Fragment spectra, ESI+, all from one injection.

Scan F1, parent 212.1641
(57.0701 69)[C4H9+]  (67.0542 12)[C5H7+]  (70.0651 17)[C4H8N+]
(71.0490 20)[C4H7O+]  (81.0697 14)[C6H9+]  (85.0646 16)[C5H9O+]
(86.0962 15)[C5H12N+]  (87.0439 13)[C4H7O2+]  (93.0697 10)[C7H9+]
(95.0489 6)[C6H7O+]  (95.0853 8)[C7H11+]  (97.0646 100)[C6H9O+]
(107.0853 9)[C8H11+]  (109.1010 20)[C8H13+]  (128.0339 9)
(133.1009 6)[C10H13+ (loss of C2H9NO2)]  (135.0803 6)[C9H11O+ (loss of C3H11NO)]  (139.0386 7)
(149.1322 7)[C11H17+ (loss of CH5NO2)]  (151.0727 14)  (153.0544 8)
(170.0807 28)  (170.1171 7)[C9H16NO2+ (loss of C3H6)]  (177.0544 7)
(177.1270 12)[C12H17O+ (loss of H2O + NH3)]  (195.0649 12)  (195.1375 73)[C12H19O2+ (loss of NH3)]
(212.1640 77)[C12H22NO2+ (precursor)]
Ion formula C12H22NO2+; adduct and structure open. Confidence 0.99. Eluted at 3.1 min.

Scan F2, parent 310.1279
(131.0488 2)  (149.0593 2)  (177.0542 3)
(187.0385 2)  (191.0937 3)  (201.0779 6)
(204.0648 8)[C11H10NO3+]  (205.0496 3)  (218.0806 3)
(219.0884 100)[C12H13NO3+•]  (220.0919 7)  (222.1119 2)
(231.0646 10)[C13H11O4+ (loss of C2H9NO2)]  (232.0960 11)[C13H14NO3+ (loss of C2H6O3)]  (246.0752 2)
(247.0833 32)[C13H13NO4+•]  (248.0873 2)  (250.1067 63)[C13H16NO4+ (loss of C2H4O2)]
(251.1102 5)  (278.1015 26)[C14H16NO5+ (loss of CH4O)]  (279.1051 2)
(310.1303 3)[C15H20NO6+ (precursor)]
C15H20NO6+; most likely C15H19NO6 as [M+H]+. No structure assigned. Confidence 0.94. Eluted at 3.1 min.

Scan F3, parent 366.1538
(97.0282 60)[C5H5O2+]  (98.0315 4)  (102.0910 6)
(123.0549 6)  (135.0074 8)  (151.0386 87)[C8H7O3+]
(151.0722 9)  (152.0420 5)  (165.0542 14)[C9H9O3+]
(177.0542 16)[C10H9O3+]  (178.0585 4)  (189.0538 4)
(191.0701 4)[C11H11O3+]  (195.0648 16)[C10H11O4+]  (196.0683 6)
(201.0540 4)  (205.0494 8)[C11H9O4+]  (205.0857 5)[C12H13O3+]
(206.0566 7)  (207.0647 36)[C11H11O4+]  (208.0686 4)
(233.0800 9)[C13H13O4+]  (274.1072 5)[C15H16NO4+ (loss of C3H8O3)]  (285.0751 12)[C16H13O5+ (loss of C2H11NO2)]
(303.0855 28)[C16H15O6+ (loss of C2H9NO)]  (321.0959 100)[C16H17O7+ (loss of C2H7N)]  (322.0990 11)
(347.1464 7)
C18H24NO7+; most likely C18H20O7 as [M+NH4]+. No structure assigned. Confidence 0.98. Eluted at 3.1 min.

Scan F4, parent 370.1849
(69.0335 8)[C4H5O+]  (85.0646 5)[C5H9O+]  (97.0283 6)[C5H5O2+]
(109.0282 8)[C6H5O2+]  (123.0073 6)  (133.0645 5)[C9H9O+]
(137.0593 5)[C8H9O2+]  (139.0751 7)[C8H11O2+]  (151.0749 5)[C9H11O2+]
(161.0593 57)[C10H9O2+]  (163.0386 50)[C9H7O3+]  (179.0699 53)[C10H11O3+]
(187.0750 8)[C12H11O2+]  (201.0906 9)[C13H13O2+]  (205.0854 9)[C12H13O3+]
(229.0858 5)  (239.1063 6)[C16H15O2+]  (247.0958 7)
(253.1219 14)[C17H17O2+]  (257.1166 9)[C16H17O3+]  (263.1063 8)
(271.1323 16)[C17H19O3+ (loss of CH9NO4)]  (275.0907 8)[C15H15O5+ (loss of C3H13NO2)]  (281.1166 17)[C18H17O3+ (loss of H11NO4)]
(299.1270 49)[C18H19O4+ (loss of H9NO3)]  (317.1374 100)[C18H21O5+ (loss of 2 H2O + NH3)]  (318.1409 11)
(335.1478 28)[C18H23O6+ (loss of H2O + NH3)]
C18H28NO7+; most likely C18H24O7 as [M+NH4]+. No structure assigned. Confidence 0.99. Eluted at 3.1 min.
Structure candidates for C18H24O7 [M+NH4]+, most likely first: CC1CC=CC(O)C(O)CCC(O)Cc2cc(O)cc(O)c2C(=O)O1 0.16; other 0.84

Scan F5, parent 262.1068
(91.0540 7)[C7H7+]  (105.0696 8)[C8H9+]  (109.0645 7)[C7H9O+]
(121.0644 15)[C8H9O+]  (131.0853 12)[C10H11+]  (133.0644 16)[C9H9O+]
(141.0695 10)[C11H9+]  (144.0564 10)[C10H8O+•]  (145.0644 14)[C10H9O+]
(147.0798 8)[C10H11O+]  (153.0543 7)[C8H9O3+]  (159.0799 28)[C11H11O+]
(160.0744 8)[C10H10NO+]  (161.0592 18)[C10H9O2+]  (162.0669 7)[C10H10O2+•]
(174.0908 10)[C11H12NO+ (loss of C3H4O3)]  (177.0905 13)[C11H13O2+ (loss of C3H3NO2)]  (187.0752 10)[C12H11O2+ (loss of C2H5NO2)]
(202.0853 11)[C12H12NO2+ (loss of C2H4O2)]  (205.0857 12)[C12H13O3+ (loss of C2H3NO)]  (215.0704 8)[C13H11O3+ (loss of CH5NO)]
(216.1013 27)[C13H14NO2+ (loss of CH2O2)]  (217.0850 9)[C13H13O3+ (loss of CH3NO)]  (230.0806 63)[C13H12NO3+ (loss of CH4O)]
(231.0880 32)[C13H13NO3+•]  (243.0645 11)  (244.0956 13)[C14H14NO3+ (loss of H2O)]
(262.1061 100)[C14H16NO4+ (precursor)]
C14H16NO4+; most likely C14H15NO4 as [M+H]+. No structure assigned. Confidence 0.82. Eluted at 3.2 min.

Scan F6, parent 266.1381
(67.0542 23)[C5H7+]  (73.0283 9)[C3H5O2+]  (79.0541 43)[C6H7+]
(91.0540 8)[C7H7+]  (93.0697 10)[C7H9+]  (95.0853 9)[C7H11+]
(102.0547 26)[C4H8NO2+]  (107.0853 10)[C8H11+]  (109.1010 25)[C8H13+]
(119.0853 22)[C9H11+]  (120.0805 9)[C8H10N+]  (123.0438 45)[C7H7O2+]
(133.0645 8)[C9H9O+]  (147.0801 18)[C10H11O+]  (149.0593 14)[C9H9O2+]
(159.0436 8)  (161.0592 11)[C10H9O2+]  (165.0905 17)[C10H13O2+]
(177.0542 100)[C10H9O3+ (loss of C4H11NO)]  (195.0647 26)[C10H11O4+ (loss of C4H9N)]  (204.1009 10)[C12H14NO2+ (loss of C2H6O2)]
(217.1089 10)  (219.0650 8)  (231.0649 8)
(248.0919 8)  (248.1275 15)[C14H18NO3+ (loss of H2O)]  (249.0750 13)
(266.1382 65)[C14H20NO4+ (precursor)]
Ion formula C14H20NO4+; adduct and structure open. Confidence 0.98. Eluted at 3.2 min.

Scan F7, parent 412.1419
(81.0334 8)[C5H5O+]  (81.0697 18)[C6H9+]  (95.0489 8)[C6H7O+]
(95.0853 43)[C7H11+]  (121.0646 4)[C8H9O+]  (122.0267 12)[C3H8NO2S+]
(123.0438 13)[C7H7O2+]  (123.0801 63)[C8H11O+]  (139.0385 4)[C7H7O3+]
(141.0906 9)[C8H13O2+]  (151.0387 10)[C8H7O3+]  (155.0701 5)[C8H11O3+]
(167.0335 16)[C8H7O4+]  (169.0491 18)[C8H9O4+]  (177.0543 6)[C10H9O3+]
(181.0853 6)[C10H13O3+]  (193.0491 31)[C10H9O4+]  (195.0284 22)[C9H7O5+]
(205.0491 8)[C11H9O4+]  (205.0854 17)[C12H13O3+]  (221.0439 5)[C11H9O5+]
(273.1115 19)[C16H17O4+]  (291.1219 100)[C16H19O5+]  (292.1252 10)
(323.0932 5)[C16H19O5S+ (loss of C3H7NO2)]  (357.1314 8)  (393.1569 5)
(412.1373 5)[C19H26NO7S+ (precursor)]
C19H26NO7S+; most likely C19H25NO7S as [M+H]+. No structure assigned. Likely class: Macrolides and analogues. Confidence 0.97. Eluted at 3.2 min.
Structure candidates for C19H25NO7S [M+H]+, most likely first: CC1CCCC(SCC(N)C(=O)O)CC(=O)c2c(O)cc(O)cc2CC(=O)O1 (in silico) 0.22; other 0.78

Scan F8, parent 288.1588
(113.0594 4)  (139.0386 6)[C7H7O3+]  (151.0748 3)
(255.1246 2)  (270.1481 100)[C17H20NO2+ (loss of H2O)]  (271.1514 11)
(288.1594 3)[C17H22NO3+ (precursor)]
C17H22NO3+; most likely C17H21NO3 as [M+H]+. No structure assigned. Confidence 0.93. Eluted at 3.3 min.

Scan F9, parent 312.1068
(95.0490 23)[C6H7O+]  (101.0595 12)[C5H9O2+]  (109.0646 9)[C7H9O+]
(118.0496 10)[C4H8NO3+]  (121.0645 11)[C8H9O+]  (139.0750 11)[C8H11O2+]
(149.0594 14)[C9H9O2+]  (151.0386 24)[C8H7O3+]  (151.0736 12)
(152.0702 11)[C8H10NO2+]  (161.0594 11)[C10H9O2+]  (165.0544 43)[C9H9O3+]
(188.0699 18)[C11H10NO2+]  (193.0855 15)[C11H13O3+]  (206.0442 15)[C10H8NO4+]
(216.0650 28)[C12H10NO3+ (loss of C2H8O4)]  (217.0724 26)[C12H11NO3+•]  (220.0965 10)[C12H14NO3+ (loss of C2H4O4)]
(244.0602 16)[C13H10NO4+ (loss of CH8O3)]  (245.0672 28)[C13H11NO4+•]  (248.0909 33)[C13H14NO4+ (loss of CH2O2 + H2O)]
(262.0717 32)  (263.0779 14)  (270.1331 76)
(276.0859 100)[C14H14NO5+ (loss of 2 H2O)]  (280.1171 23)  (293.2104 14)
(294.0962 32)[C14H16NO6+ (loss of H2O)]
C14H18NO7+; most likely C14H17NO7 as [M+H]+. No structure assigned. Confidence 0.92. Eluted at 3.3 min.

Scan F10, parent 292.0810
(72.0443 26)[C3H6NO+]  (81.0697 35)[C6H9+]  (95.0853 26)
(102.0911 13)  (118.0496 18)[C4H8NO3+]  (123.0801 19)[C8H11O+]
(123.1165 19)  (139.0387 15)[C7H7O3+]  (163.0385 74)[C9H7O3+]
(167.0334 14)[C8H7O4+]  (173.0230 62)  (189.0542 17)[C11H9O3+]
(190.0490 31)[C10H8NO3+]  (191.0337 25)[C10H7O4+]  (192.0412 36)[C10H8O4+•]
(193.0490 23)[C10H9O4+ (loss of C4H5NO2)]  (202.1070 14)  (204.0648 12)[C11H10NO3+ (loss of C3H4O3)]
(214.0492 15)[C12H8NO3+ (loss of C2H6O3)]  (218.0580 28)  (219.0645 16)[C12H11O4+ (loss of C2H3NO2)]
(229.0856 14)  (232.0597 12)[C12H10NO4+ (loss of C2H4O2)]  (246.0394 26)[C12H8NO5+ (loss of C2H6O)]
(257.0811 51)  (261.0626 100)[C13H11NO5+•]  (275.0909 20)
(292.0814 27)[C14H14NO6+ (precursor)]
C14H14NO6+; most likely C14H13NO6 as [M+H]+. No structure assigned. Confidence 0.91. Eluted at 3.4 min.

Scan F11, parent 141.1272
(55.0180 6)[C3H3O+ (loss of C6H14)]  (55.0545 20)[C4H7+ (loss of C5H10O)]  (57.0337 8)[C3H5O+ (loss of C6H12)]
(59.0493 12)[C3H7O+ (loss of C6H10)]  (67.0542 22)[C5H7+ (loss of C4H10O)]  (71.0491 21)[C4H7O+ (loss of C5H10)]
(79.0541 6)[C6H7+ (loss of C3H10O)]  (81.0333 34)  (81.0697 100)[C6H9+ (loss of C3H8O)]
(83.0490 6)[C5H7O+ (loss of C4H10)]  (83.0853 38)[C6H11+ (loss of C3H6O)]  (85.0283 6)
(85.0644 8)[C5H9O+ (loss of C4H8)]  (95.0489 23)  (95.0853 49)[C7H11+ (loss of C2H6O)]
(97.0283 24)  (97.0647 11)[C6H9O+ (loss of C3H8)]  (97.1009 6)[C7H13+ (loss of C2H4O)]
(100.0391 7)  (113.0595 9)  (113.9634 6)
(115.0388 12)  (123.0333 7)  (123.0438 10)
(123.0801 18)  (123.1165 60)[C9H15+ (loss of H2O)]  (125.0231 44)
(141.1271 12)[C9H17O+ (precursor)]
C9H17O+; most likely C9H16O as [M+H]+. No structure assigned. Confidence 0.92. Eluted at 3.4 min.

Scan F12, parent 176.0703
(121.0645 3)  (130.0648 100)[C9H8N+ (loss of CH2O2)]  (131.0683 6)
(135.0437 5)[C8H7O2+ (loss of C2H3N)]  (148.0514 3)  (149.0594 4)
(176.0701 19)[C10H10NO2+ (precursor)]
Ion formula C10H10NO2+; adduct and structure open. Confidence 1.00. Eluted at 3.4 min.

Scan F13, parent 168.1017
(55.0544 8)[C4H7+]  (68.0494 11)[C4H6N+]  (79.0541 5)[C6H7+ (loss of C3H7NO2)]
(80.0493 2)  (81.0697 2)  (83.0490 9)[C5H7O+ (loss of C4H7NO)]
(93.0697 4)[C7H9+ (loss of C2H5NO2)]  (95.0489 3)  (101.0596 15)[C5H9O2+ (loss of C4H5N)]
(105.0697 2)  (106.0649 15)[C7H8N+ (loss of C2H6O2)]  (107.0853 14)[C8H11+ (loss of CH3NO2)]
(108.0886 3)  (109.0281 5)[C6H5O2+ (loss of C3H9N)]  (109.0646 2)
(121.0645 2)  (121.1008 4)  (122.0962 9)[C8H12N+ (loss of CH2O2)]
(123.0438 73)[C7H7O2+ (loss of C2H7N)]  (123.0797 2)  (126.0547 3)
(132.0804 4)  (149.0962 4)  (150.0910 100)[C9H12NO+ (loss of H2O)]
(151.0385 2)  (151.0944 7)  (168.1013 26)[C9H14NO2+ (precursor)]
C9H14NO2+; most likely C9H13NO2 as [M+H]+. No structure assigned. Confidence 0.99. Eluted at 3.5 min.
Structure candidates for C9H13NO2 [M+H]+, most likely first: 5-pyrrol-1-ylpentanoic acid, O=C(O)CCCCn1cccc1 0.26; 3-methyl-4-(1H-pyrrol-2-yl)butanoic acid, CC(CC(=O)O)Cc1ccc[nH]1 0.04; other 0.70

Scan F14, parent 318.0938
(105.0696 2)[C8H9+]  (108.0782 3)[C5H11NNa+]  (149.0205 4)[C6H6NaO3+]
(151.0728 2)[C7H12NaO2+]  (161.0955 3)[C11H13O+]  (163.0724 3)[C8H12NaO2+]
(175.0749 5)[C11H11O2+]  (185.0592 3)[C12H9O2+]  (189.0905 5)[C12H13O2+]
(204.1378 2)  (217.0853 24)[C13H13O3+]  (218.0888 2)
(233.0051 11)[C9H6NaO6+ (loss of C5H11N)]  (235.0957 5)[C13H15O4+ (loss of CH2NNaO2)]  (254.0684 4)
(255.0648 2)  (263.0752 13)[C11H14NNaO5+•]  (272.0887 29)[C13H15NNaO4+ (loss of CH2O2)]
(273.0437 3)  (276.0640 6)  (283.0595 2)
(285.0688 4)  (291.0533 15)  (300.0841 13)[C14H15NNaO5+ (loss of H2O)]
(301.0661 5)  (309.0637 15)  (310.0672 1)
(318.0941 100)[C14H17NNaO6+ (precursor)]
C14H17NNaO6+; most likely C14H17NO6 as [M+Na]+. No structure assigned. Confidence 0.93. Eluted at 3.5 min.

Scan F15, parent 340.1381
(133.0645 8)[C9H9O+]  (147.0801 39)[C10H11O+]  (148.0388 9)[C8H6NO2+]
(159.0798 6)[C11H11O+]  (161.0593 22)[C10H9O2+]  (161.0954 10)[C11H13O+]
(164.0337 11)[C8H6NO3+]  (176.0701 19)[C10H10NO2+]  (177.0543 8)[C10H9O3+]
(178.0856 7)[C10H12NO2+]  (179.0699 12)[C10H11O3+]  (186.0911 6)[C12H12NO+]
(187.0751 7)[C12H11O2+]  (189.0907 30)[C12H13O2+]  (192.0646 6)[C10H10NO3+]
(202.0861 8)[C12H12NO2+]  (204.1014 11)[C12H14NO2+]  (205.0856 14)[C12H13O3+]
(207.1009 19)[C12H15O3+]  (208.0963 100)[C11H14NO3+]  (209.0997 7)
(220.0961 6)[C12H14NO3+]  (224.0911 21)[C11H14NO4+]  (234.1115 7)[C13H16NO3+]
(248.0912 13)[C13H14NO4+ (loss of C3H8O3)]  (262.1064 6)[C14H16NO4+ (loss of C2H6O3)]  (279.1202 6)
(322.1282 8)[C16H20NO6+ (loss of H2O)]
C16H22NO7+; most likely C16H21NO7 as [M+H]+. No structure assigned. Confidence 0.98. Eluted at 3.5 min.

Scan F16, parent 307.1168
(95.0489 5)[C6H7O+]  (97.0646 10)[C6H9O+]  (161.0592 2)
(165.0656 10)  (175.0748 5)[C11H11O2+]  (185.0592 5)[C12H9O2+]
(193.0491 8)[C10H9O4+]  (195.0284 3)  (201.0905 3)
(203.0697 45)[C12H11O3+]  (204.0733 3)  (205.0491 8)[C11H9O4+]
(211.0747 4)  (213.0540 6)[C13H9O3+ (loss of C3H10O3)]  (214.0582 3)
(219.0645 5)[C12H11O4+ (loss of C4H8O2)]  (220.0679 8)  (229.0852 7)[C14H13O3+ (loss of C2H6O3)]
(231.0645 87)[C13H11O4+ (loss of C3H8O2)]  (232.0679 7)  (243.1011 6)[C15H15O3+ (loss of CH2O2 + H2O)]
(259.9919 3)  (261.1116 6)[C15H17O4+ (loss of CH2O2)]  (262.0786 4)
(271.0958 5)[C16H15O4+ (loss of 2 H2O)]  (276.9948 16)  (289.1062 100)[C16H17O5+ (loss of H2O)]
(290.1101 10)
C16H19O6+; most likely C16H18O6 as [M+H]+. No structure assigned. Confidence 0.97. Eluted at 3.5 min.

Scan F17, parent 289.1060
(95.0489 5)[C6H7O+]  (97.0646 14)[C6H9O+]  (121.0645 3)
(133.0644 2)  (161.0592 8)[C10H9O2+]  (165.0542 2)
(175.0748 9)[C11H11O2+]  (185.0592 9)[C12H9O2+]  (187.0748 4)[C12H11O2+]
(193.0491 9)[C10H9O4+ (loss of C6H8O)]  (201.0543 2)  (201.0906 3)
(201.1116 2)  (203.0697 66)[C12H11O3+ (loss of C4H6O2)]  (204.0734 5)
(205.0491 11)[C11H9O4+ (loss of C5H8O)]  (211.0748 5)[C14H11O2+ (loss of C2H6O3)]  (213.0541 7)[C13H9O3+ (loss of C3H8O2)]
(219.0647 4)  (229.0501 2)  (229.0852 8)[C14H13O3+ (loss of C2H4O2)]
(231.0645 100)[C13H11O4+ (loss of C3H6O)]  (232.0679 7)  (243.1007 8)[C15H15O3+ (loss of CH2O2)]
(253.0857 3)  (261.1114 8)[C15H17O4+ (loss of CO)]  (271.0955 5)[C16H15O4+ (loss of H2O)]
(289.1061 69)[C16H17O5+ (precursor)]
Ion formula C16H17O5+; adduct and structure open. Confidence 1.00. Possibly an in-source product of F16. Eluted at 3.6 min.

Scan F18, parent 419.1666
(81.0697 2)[C6H9+]  (93.0697 2)[C7H9+]  (95.0852 2)[C7H11+]
(107.0852 2)[C8H11+]  (109.0646 1)  (109.1010 1)
(121.1010 2)  (123.0800 1)  (139.0388 2)[C7H7O3+]
(151.0741 1)  (177.0903 2)[C11H13O2+]  (193.0468 2)[C8H10NaO4+]
(195.0284 2)[C9H7O5+]  (205.0831 6)[C10H14NaO3+]  (219.0622 9)[C10H12NaO4+]
(223.0934 40)[C10H16NaO4+]  (224.0969 3)  (237.0726 14)[C10H14NaO5+]
(238.0756 1)  (239.0880 1)  (260.1640 5)
(383.2568 3)  (384.0853 2)  (387.1539 1)
(401.1661 2)  (401.2674 3)  (402.0946 2)
(419.1664 100)[C20H28NaO8+ (precursor)]
C20H28NaO8+; most likely C20H28O8 as [M+Na]+. No structure assigned. Confidence 0.99. Eluted at 3.6 min.

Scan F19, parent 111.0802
(53.0388 5)[C4H5+ (loss of C3H6O)]  (55.0181 24)[C3H3O+ (loss of C4H8)]  (55.0545 47)[C4H7+ (loss of C3H4O)]
(56.0577 1)  (57.0337 3)[C3H5O+ (loss of C4H6)]  (65.0386 12)[C5H5+ (loss of C2H6O)]
(67.0542 48)[C5H7+ (loss of C2H4O)]  (68.0495 5)  (68.0575 3)
(69.0334 11)[C4H5O+ (loss of C3H6)]  (69.0698 6)[C5H9+ (loss of C2H2O)]  (79.0541 2)
(81.0333 1)  (81.0697 9)[C6H9+ (loss of CH2O)]  (82.0731 2)
(83.0490 26)[C5H7O+ (loss of C2H4)]  (83.0853 6)[C6H11+ (loss of CO)]  (84.0443 2)
(91.0541 23)  (92.0492 2)  (92.0574 1)
(93.0333 9)  (93.0697 43)[C7H9+ (loss of H2O)]  (94.0285 2)
(94.0729 2)  (95.0489 11)[C6H7O+ (loss of CH4)]  (105.0444 2)
(111.0802 100)[C7H11O+ (precursor)]
Ion formula C7H11O+; adduct and structure open. Confidence 1.00. Eluted at 3.6 min.

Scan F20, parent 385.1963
(86.0974 9)  (132.1016 6)[C6H14NO2+]  (137.0595 10)[C8H9O2+]
(162.0909 16)[C10H12NO+]  (164.1066 15)[C10H14NO+]  (166.0858 16)[C9H12NO2+]
(184.0964 25)[C9H14NO3+]  (190.0857 8)[C11H12NO2+]  (208.0963 12)[C11H14NO3+]
(226.1068 48)[C11H16NO4+]  (255.1334 16)[C12H19N2O4+]  (261.1038 7)
(267.1335 15)[C13H19N2O4+]  (275.1745 8)[C16H23N2O2+]  (279.1340 7)[C14H19N2O4+]
(281.1488 18)[C14H21N2O4+]  (307.1634 16)  (321.1799 100)[C17H25N2O4+ (loss of CH2O2 + H2O)]
(322.1833 11)  (323.1956 17)[C17H27N2O4+ (loss of CH2O3)]  (325.1745 34)[C16H25N2O5+ (loss of C2H4O2)]
(337.1582 11)  (341.2060 13)[C17H29N2O5+ (loss of CO2)]  (343.1853 55)[C16H27N2O6+ (loss of C2H2O)]
(344.1884 6)  (367.1849 63)[C18H27N2O6+ (loss of H2O)]  (368.1887 8)
(385.1948 77)[C18H29N2O7+ (precursor)]
C18H29N2O7+; most likely C18H28N2O7 as [M+H]+. No structure assigned. Confidence 0.94. Eluted at 3.6 min.

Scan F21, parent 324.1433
(69.0698 16)[C5H9+]  (93.0697 19)[C7H9+]  (97.0646 48)[C6H9O+]
(115.0751 47)[C6H11O2+]  (123.0437 14)[C7H7O2+]  (139.0752 16)[C8H11O2+]
(151.0386 20)[C8H7O3+]  (157.0856 14)[C8H13O3+]  (167.0334 23)[C8H7O4+]
(191.0698 21)[C11H11O3+]  (193.0487 13)[C10H9O4+]  (195.0284 36)[C9H7O5+]
(213.0543 19)[C13H9O3+]  (215.0700 12)[C13H11O3+]  (219.0647 98)[C12H11O4+]
(220.0680 21)  (243.0646 32)[C14H11O4+ (loss of C2H11NO2)]  (245.0439 18)
(261.0752 100)[C14H13O5+ (loss of C2H9NO)]  (262.0786 29)  (263.0546 44)
(264.0579 12)  (265.1063 26)[C14H17O5+ (loss of C2H5NO)]  (269.0437 21)
(276.9948 11)  (289.1066 18)[C16H17O5+ (loss of H2O + NH3)]  (305.0649 18)
(307.1168 43)[C16H19O6+ (loss of NH3)]
C16H22NO6+; most likely C16H18O6 as [M+NH4]+. No structure assigned. Confidence 0.99. Eluted at 3.7 min.

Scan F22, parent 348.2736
(67.0542 7)[C5H7+]  (69.0698 8)[C5H9+]  (74.0235 28)[C2H4NO2+]
(81.0697 13)[C6H9+]  (83.0853 5)[C6H11+]  (93.0697 5)[C7H9+]
(95.0853 17)[C7H11+]  (97.0646 6)[C6H9O+]  (107.0853 5)[C8H11+]
(109.1010 11)[C8H13+]  (121.1008 8)  (123.1165 5)[C9H15+]
(135.1165 9)[C10H15+]  (149.1320 6)[C11H17+]  (164.0337 6)
(231.2102 6)[C17H27+]  (248.2366 52)[C17H30N+]  (249.2410 5)
(266.2472 45)[C17H32NO+ (loss of CH6O4)]  (284.2578 8)[C17H34NO2+ (loss of CH2O2 + H2O)]  (294.2419 30)[C18H32NO2+ (loss of 3 H2O)]
(306.0965 7)  (312.2524 100)[C18H34NO3+ (loss of 2 H2O)]  (313.2557 10)
(329.2503 8)  (330.2627 52)[C18H36NO4+ (loss of H2O)]  (331.2657 6)
(348.2732 17)[C18H38NO5+ (precursor)]
C18H38NO5+; most likely C18H37NO5 as [M+H]+. No structure assigned. Confidence 1.00. Eluted at 3.7 min.

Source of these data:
Organism or sample type: Alternaria
Instrument: Q Exactive
Preparation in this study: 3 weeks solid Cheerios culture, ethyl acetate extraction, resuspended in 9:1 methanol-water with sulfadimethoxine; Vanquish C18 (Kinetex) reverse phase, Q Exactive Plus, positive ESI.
Time: 3 weeks
Material: fungal culture extract
Extract: ethyl acetate
Method: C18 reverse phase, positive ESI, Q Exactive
Data set: Chemical and Genetic Fungal Diversity
